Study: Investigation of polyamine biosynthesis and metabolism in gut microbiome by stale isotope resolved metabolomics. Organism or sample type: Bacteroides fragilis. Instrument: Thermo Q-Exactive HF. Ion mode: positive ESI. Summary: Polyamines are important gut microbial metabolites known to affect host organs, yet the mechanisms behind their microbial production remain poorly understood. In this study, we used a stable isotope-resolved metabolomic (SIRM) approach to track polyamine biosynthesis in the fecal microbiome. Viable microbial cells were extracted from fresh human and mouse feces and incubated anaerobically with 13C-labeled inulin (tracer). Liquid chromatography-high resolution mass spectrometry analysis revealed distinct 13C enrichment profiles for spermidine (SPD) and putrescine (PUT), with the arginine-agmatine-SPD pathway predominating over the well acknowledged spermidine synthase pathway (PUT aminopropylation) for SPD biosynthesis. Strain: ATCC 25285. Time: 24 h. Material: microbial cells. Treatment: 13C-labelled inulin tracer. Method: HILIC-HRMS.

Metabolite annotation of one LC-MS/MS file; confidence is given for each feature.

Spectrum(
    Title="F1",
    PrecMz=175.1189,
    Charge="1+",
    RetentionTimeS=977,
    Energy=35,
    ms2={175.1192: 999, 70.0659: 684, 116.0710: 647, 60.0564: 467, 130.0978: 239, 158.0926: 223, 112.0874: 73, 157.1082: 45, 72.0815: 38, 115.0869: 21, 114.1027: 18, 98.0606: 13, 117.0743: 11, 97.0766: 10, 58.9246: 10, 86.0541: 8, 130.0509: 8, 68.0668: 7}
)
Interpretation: Arginine, C6H14N4O2, [M+H]+, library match (level 2). SMILES N=C(N)NCCCC(N)C(=O)O.
Peak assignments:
175.1192 = precursor
158.0926 = C6H12N3O2+ loss of NH3
157.1082 = C6H13N4O+ loss of H2O
130.0978 = C5H12N3O+ loss of CH3NO
116.0710 = C5H10NO2+ (*CCCC(N)C(=O)O)
115.0869 = C5H11N2O+ loss of CH4N2O
114.1027 = C5H12N3+ loss of CH3NO2
112.0874 = C5H10N3+ loss of CH5NO2
98.0606 = C5H8NO+ loss of CH7N3O
97.0766 = C5H9N2+ loss of CH6N2O2
72.0815 = C4H10N+
70.0659 = C4H8N+

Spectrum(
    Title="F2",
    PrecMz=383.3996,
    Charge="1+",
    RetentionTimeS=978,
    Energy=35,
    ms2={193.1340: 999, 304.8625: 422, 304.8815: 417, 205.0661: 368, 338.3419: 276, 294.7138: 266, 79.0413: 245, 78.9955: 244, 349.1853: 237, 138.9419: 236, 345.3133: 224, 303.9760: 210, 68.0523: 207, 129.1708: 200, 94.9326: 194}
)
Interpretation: Not annotated.

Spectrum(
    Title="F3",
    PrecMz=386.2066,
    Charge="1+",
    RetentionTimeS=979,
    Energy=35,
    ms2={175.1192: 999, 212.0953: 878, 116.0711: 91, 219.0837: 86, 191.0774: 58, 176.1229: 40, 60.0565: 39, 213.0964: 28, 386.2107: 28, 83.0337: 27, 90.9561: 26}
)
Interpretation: Not annotated.

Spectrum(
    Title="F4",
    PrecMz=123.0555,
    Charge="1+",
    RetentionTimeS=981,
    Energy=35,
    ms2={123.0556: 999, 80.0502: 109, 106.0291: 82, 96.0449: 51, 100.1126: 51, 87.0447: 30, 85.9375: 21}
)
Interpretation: Composition C6H7N2O+; not identified further. Class: Pyridines and derivatives. (p = 1.00).
Peak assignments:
123.0556 = precursor
106.0291 = C6H4NO+ loss of NH3
96.0449 = C5H6NO+ loss of HCN
80.0502 = C5H6N+ loss of HNCO

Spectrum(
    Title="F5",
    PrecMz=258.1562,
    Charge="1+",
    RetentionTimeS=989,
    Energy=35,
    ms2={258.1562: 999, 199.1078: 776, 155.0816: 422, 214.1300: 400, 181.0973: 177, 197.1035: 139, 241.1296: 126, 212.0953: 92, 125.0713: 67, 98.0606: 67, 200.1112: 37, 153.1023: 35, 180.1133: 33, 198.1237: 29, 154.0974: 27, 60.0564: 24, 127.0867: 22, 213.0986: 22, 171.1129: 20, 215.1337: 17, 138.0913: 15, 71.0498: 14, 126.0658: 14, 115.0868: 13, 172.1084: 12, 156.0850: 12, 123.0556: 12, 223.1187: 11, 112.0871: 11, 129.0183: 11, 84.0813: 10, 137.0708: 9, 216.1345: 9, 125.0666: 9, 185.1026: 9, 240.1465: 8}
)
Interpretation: Likely formula C10H19N5O3 ([M+H]+, ion C10H20N5O3+). (p = 0.97).
Ranked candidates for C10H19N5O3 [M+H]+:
CC(O)C1NC(=O)C(CCCNC(=N)N)NC1=O (in silico), p=13%
something else, p=87%
Peak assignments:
258.1562 = precursor
241.1296 = C10H17N4O3+ loss of NH3
214.1300 = C8H16N5O2+ loss of C2H4O
199.1078 = C9H15N2O3+ loss of CH5N3
197.1035 = C8H13N4O2+ loss of C2H7NO
181.0973 = C9H13N2O2+ loss of CH7N3O
180.1133 = C9H14N3O+ loss of CH6N2O2
155.0816 = C7H11N2O2+
153.1023 = C8H13N2O+
125.0713 = C6H9N2O+
98.0606 = C5H8NO+

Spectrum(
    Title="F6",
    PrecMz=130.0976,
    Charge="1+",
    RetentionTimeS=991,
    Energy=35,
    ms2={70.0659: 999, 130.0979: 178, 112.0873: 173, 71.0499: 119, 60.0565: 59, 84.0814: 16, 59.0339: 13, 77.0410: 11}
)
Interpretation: Composition C5H12N3O+; not identified further. (p = 1.00).
Peak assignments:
130.0979 = precursor
112.0873 = C5H10N3+ loss of H2O
71.0499 = C4H7O+ loss of CH5N3
70.0659 = C4H8N+ loss of CH4N2O

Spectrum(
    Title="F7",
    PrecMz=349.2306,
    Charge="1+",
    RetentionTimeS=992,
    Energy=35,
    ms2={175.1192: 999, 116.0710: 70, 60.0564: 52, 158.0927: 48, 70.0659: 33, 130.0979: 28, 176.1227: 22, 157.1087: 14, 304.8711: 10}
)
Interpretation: Composition C12H29N8O4+; not identified further. (p = 0.99).
Peak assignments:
175.1192 = C6H15N4O2+
158.0927 = C6H12N3O2+
116.0710 = C5H10NO2+

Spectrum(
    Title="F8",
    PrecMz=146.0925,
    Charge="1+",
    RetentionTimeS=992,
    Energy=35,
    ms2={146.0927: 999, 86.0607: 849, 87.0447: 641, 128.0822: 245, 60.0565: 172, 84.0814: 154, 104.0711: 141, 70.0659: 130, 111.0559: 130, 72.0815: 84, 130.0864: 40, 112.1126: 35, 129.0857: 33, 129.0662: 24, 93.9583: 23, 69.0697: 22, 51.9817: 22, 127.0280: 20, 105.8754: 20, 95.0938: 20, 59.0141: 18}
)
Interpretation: Likely formula C5H11N3O2 ([M+H]+, ion C5H12N3O2+). Class: Carboxylic acids and derivatives. (p = 0.99).
Ranked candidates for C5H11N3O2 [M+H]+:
4-guanidinobutanoic acid, NC(N)=NCCCC(=O)O, p=46%
4-(hydrazinylmethylideneamino)butanoic acid, NN=CNCCCC(=O)O, p=17%
something else, p=37%
Peak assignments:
146.0927 = precursor
128.0822 = C5H10N3O+ loss of H2O
111.0559 = C5H7N2O+ loss of H2O + NH3
104.0711 = C4H10NO2+ loss of CH2N2
87.0447 = C4H7O2+ loss of CH5N3
86.0607 = C4H8NO+ loss of CH4N2O
72.0815 = C4H10N+ loss of CH2N2O2
70.0659 = C4H8N+ loss of CH4N2O2

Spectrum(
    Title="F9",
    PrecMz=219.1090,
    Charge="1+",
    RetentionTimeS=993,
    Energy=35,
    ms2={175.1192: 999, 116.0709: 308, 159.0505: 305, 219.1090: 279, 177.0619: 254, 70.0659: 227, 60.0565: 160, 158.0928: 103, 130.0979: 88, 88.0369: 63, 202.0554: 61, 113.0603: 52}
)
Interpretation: Likely formula C7H14N4O4 ([M+H]+, ion C7H15N4O4+). (p = 0.97).
Ranked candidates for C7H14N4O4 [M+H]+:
2-(carboxyamino)-5-(diaminomethylideneamino)pentanoic acid, NC(N)=NCCCC(NC(=O)O)C(=O)O (in silico), p=9%
N=C(NCCCC(N)C(=O)O)NC(=O)O (in silico), p=7%
N=C(N)N(CCCC(N)C(=O)O)C(=O)O (in silico), p=3%
something else, p=81%
Peak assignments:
219.1090 = precursor
177.0619 = C4H9N4O4+ loss of C3H6
175.1192 = C6H15N4O2+ loss of CO2
158.0928 = C6H12N3O2+ loss of CH3NO2
130.0979 = C5H12N3O+ loss of C2H3NO3
116.0709 = C5H10NO2+
70.0659 = C4H8N+

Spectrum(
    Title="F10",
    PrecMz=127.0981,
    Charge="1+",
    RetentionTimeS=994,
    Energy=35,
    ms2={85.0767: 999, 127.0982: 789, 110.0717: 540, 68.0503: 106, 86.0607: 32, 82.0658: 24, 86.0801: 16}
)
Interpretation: Composition C5H11N4+; not identified further. (p = 1.00).
Peak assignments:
127.0982 = precursor
110.0717 = C5H8N3+ loss of NH3
85.0767 = C4H9N2+ loss of CH2N2
68.0503 = C4H6N+ loss of CH5N3

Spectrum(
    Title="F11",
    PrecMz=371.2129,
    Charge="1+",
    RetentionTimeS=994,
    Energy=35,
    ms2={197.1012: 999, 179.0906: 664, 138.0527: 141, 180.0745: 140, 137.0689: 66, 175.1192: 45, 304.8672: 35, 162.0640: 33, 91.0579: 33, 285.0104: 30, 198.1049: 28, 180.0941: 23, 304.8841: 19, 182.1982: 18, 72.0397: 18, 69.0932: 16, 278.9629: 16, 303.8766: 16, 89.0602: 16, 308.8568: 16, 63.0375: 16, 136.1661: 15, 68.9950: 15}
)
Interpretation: Composition C12H28N8NaO4+; not identified further. (p = 0.98).
Peak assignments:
197.1012 = C6H14N4NaO2+
180.0745 = C6H11N3NaO2+
179.0906 = C6H12N4NaO+
175.1192 = C6H15N4O2+
137.0689 = C5H10N2NaO+

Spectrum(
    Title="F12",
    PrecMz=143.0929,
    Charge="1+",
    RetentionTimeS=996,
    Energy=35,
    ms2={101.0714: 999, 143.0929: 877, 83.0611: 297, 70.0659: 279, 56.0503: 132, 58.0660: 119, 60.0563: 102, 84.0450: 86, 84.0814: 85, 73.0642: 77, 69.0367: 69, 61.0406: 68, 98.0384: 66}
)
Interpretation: Composition C5H11N4O+; not identified further. (p = 0.99).
Peak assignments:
143.0929 = precursor
101.0714 = C4H9N2O+ loss of CH2N2
84.0450 = C4H6NO+ loss of CH5N3
83.0611 = C4H7N2+ loss of CH4N2O
70.0659 = C4H8N+ loss of CH3N3O
58.0660 = C3H8N+ loss of C2H3N3O
56.0503 = C3H6N+ loss of C2H5N3O

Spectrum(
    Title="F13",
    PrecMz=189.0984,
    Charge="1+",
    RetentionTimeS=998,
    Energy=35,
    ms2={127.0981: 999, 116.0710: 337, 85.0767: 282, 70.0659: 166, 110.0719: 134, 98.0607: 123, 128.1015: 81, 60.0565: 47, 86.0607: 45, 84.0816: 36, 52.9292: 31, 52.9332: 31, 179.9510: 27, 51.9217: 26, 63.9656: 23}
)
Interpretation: Likely formula C6H12N4O3 ([M+H]+, ion C6H13N4O3+). Class: Carboxylic acids and derivatives. (p = 0.71).
Ranked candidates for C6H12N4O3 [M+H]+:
3-hydroxy-enduracididine, N=C1NCC(C(O)C(N)C(=O)O)N1, p=12%
something else, p=88%
Peak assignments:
127.0981 = C5H11N4+ loss of CH2O3
116.0710 = C5H10NO2+ loss of CH3N3O
110.0719 = C5H8N3+ loss of CH5NO3
98.0607 = C5H8NO+ loss of CH5N3O2
86.0607 = C4H8NO+
85.0767 = C4H9N2+
70.0659 = C4H8N+

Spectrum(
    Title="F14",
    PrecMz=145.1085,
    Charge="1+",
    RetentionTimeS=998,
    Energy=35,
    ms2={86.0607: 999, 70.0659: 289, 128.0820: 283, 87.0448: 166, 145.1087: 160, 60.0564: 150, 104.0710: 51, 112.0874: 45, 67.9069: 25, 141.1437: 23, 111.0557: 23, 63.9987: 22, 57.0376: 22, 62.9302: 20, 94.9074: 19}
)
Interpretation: Likely formula C5H12N4O ([M+H]+, ion C5H13N4O+). (p = 0.95).
Ranked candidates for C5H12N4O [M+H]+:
4-guanidinobutanamide, NC(=O)CCCN=C(N)N, p=39%
something else, p=61%
Peak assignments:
145.1087 = precursor
128.0820 = C5H10N3O+ loss of NH3
86.0607 = C4H8NO+ loss of CH5N3
70.0659 = C4H8N+ loss of CH5N3O

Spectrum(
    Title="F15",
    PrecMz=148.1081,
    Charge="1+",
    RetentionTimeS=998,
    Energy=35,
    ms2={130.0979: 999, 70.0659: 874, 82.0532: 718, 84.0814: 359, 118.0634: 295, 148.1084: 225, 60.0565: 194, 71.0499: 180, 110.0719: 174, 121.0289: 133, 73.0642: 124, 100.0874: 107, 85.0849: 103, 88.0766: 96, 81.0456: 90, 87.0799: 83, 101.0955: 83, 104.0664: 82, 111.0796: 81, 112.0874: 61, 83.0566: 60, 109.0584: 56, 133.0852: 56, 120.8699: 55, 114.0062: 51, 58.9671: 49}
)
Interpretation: Likely formula C5H13N3O2 ([M+H]+, ion C5H14N3O2+). (p = 0.79).
Ranked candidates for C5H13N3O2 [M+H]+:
2-(4,4-dihydroxybutyl)guanidine, NC(N)=NCCCC(O)O, p=39%
something else, p=61%
Peak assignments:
148.1084 = precursor
130.0979 = C5H12N3O+ loss of H2O
112.0874 = C5H10N3+ loss of 2 H2O
100.0874 = C4H10N3+ loss of CH4O2
88.0766 = C4H10NO+ loss of CH4N2O
81.0456 = C4H5N2+ loss of CH9NO2
73.0642 = C4H9O+ loss of CH5N3O
71.0499 = C4H7O+ loss of CH7N3O
70.0659 = C4H8N+ loss of CH6N2O2

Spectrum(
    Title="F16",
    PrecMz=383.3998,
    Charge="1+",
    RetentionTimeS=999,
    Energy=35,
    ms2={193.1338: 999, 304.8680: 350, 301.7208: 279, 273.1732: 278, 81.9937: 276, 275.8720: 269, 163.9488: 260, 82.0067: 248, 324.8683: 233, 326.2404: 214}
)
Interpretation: No confident match or formula.

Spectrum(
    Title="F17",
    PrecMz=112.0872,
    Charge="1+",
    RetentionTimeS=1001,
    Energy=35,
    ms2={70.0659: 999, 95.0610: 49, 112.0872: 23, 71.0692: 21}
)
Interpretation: Composition C5H10N3+; not identified further. (p = 1.00).
Ranked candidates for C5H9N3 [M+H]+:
2,5-dihydropyrrole-1-carboximidamide, N=C(N)N1CC=CC1, p=21%
pyrrolidin-2-ylcyanamide, N#CNC1CCCN1, p=21%
something else, p=58%
Peak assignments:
112.0872 = precursor
95.0610 = C5H7N2+ loss of NH3
70.0659 = C4H8N+ loss of CH2N2

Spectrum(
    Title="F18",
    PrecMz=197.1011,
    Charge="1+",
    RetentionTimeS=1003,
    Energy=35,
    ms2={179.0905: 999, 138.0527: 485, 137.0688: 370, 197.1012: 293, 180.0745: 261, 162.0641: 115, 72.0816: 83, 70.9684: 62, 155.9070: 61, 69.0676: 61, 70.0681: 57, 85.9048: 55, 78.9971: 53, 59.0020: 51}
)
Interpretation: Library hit: Arginine; C6H14N4O2; [M+Na]+; N=C(N)NCCCC(N)C(=O)O.
Peak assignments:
197.1012 = precursor
180.0745 = C6H11N3NaO2+ loss of NH3
179.0905 = C6H12N4NaO+ loss of H2O
138.0527 = C5H9NNaO2+ loss of CH5N3
137.0688 = C5H10N2NaO+ loss of CH4N2O
